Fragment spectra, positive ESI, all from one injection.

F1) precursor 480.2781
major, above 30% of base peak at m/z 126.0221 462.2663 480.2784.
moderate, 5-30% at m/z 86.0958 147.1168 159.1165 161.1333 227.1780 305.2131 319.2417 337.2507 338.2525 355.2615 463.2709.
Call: The ion is C26H42NO5S+. Likely class: Steroids and steroid derivatives. Retention 3.7 min.
Peak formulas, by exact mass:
  86.0958 = C5H12N+
  126.0221 = C2H8NO3S+
  147.1168 = C11H15+
  159.1165 = C12H15+
  161.1333 = C12H17+
  227.1780 = C17H23+
  319.2417 = C24H31+
  337.2507 = C24H33O+
  355.2615 = C24H35O2+
  462.2663 = C26H40NO4S+
  480.2784 = C26H42NO5S+ (precursor)

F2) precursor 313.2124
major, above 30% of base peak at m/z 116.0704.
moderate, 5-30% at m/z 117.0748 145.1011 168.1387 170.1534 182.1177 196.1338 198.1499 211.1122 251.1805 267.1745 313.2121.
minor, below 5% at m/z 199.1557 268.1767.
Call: C16H29N2O4+; most likely C16H28N2O4 as [M+H]+. No structure assigned. Retention 4.0 min.
Peak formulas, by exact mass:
  116.0704 = C5H10NO2+
  145.1011 = C11H13+
  168.1387 = C10H18NO+
  170.1534 = C10H20NO+
  182.1177 = C10H16NO2+
  196.1338 = C11H18NO2+
  198.1499 = C11H20NO2+
  313.2121 = C16H29N2O4+ (precursor)

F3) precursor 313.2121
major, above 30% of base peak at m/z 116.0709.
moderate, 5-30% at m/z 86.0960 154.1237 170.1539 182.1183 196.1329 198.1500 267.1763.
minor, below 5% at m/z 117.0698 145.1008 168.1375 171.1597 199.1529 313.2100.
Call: C16H29N2O4+; most likely C16H28N2O4 as [M+H]+. No structure assigned. Likely class: Carboxylic acids and derivatives. Retention 4.0 min.
Peak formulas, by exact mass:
  86.0960 = C5H12N+
  116.0709 = C5H10NO2+
  154.1237 = C9H16NO+
  170.1539 = C10H20NO+
  182.1183 = C10H16NO2+
  196.1329 = C11H18NO2+
  198.1500 = C11H20NO2+
  313.2100 = C16H29N2O4+ (precursor)

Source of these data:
Species: Mus musculus
Acquired on: maXis
Preparation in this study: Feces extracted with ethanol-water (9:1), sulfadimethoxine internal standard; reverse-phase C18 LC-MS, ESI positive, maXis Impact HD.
This injection: method: reverse phase C18, ESI positive, maXis Impact HD; strain: C57Bl/6; time: 11 months; treatment: high-fat diet; antibiotics: ampicillin, vancomycin, neomycin, metronidazole; material: feces; health: NASH, obesity, HCC, ABX; extract: ethanol-water (9:1)
Title: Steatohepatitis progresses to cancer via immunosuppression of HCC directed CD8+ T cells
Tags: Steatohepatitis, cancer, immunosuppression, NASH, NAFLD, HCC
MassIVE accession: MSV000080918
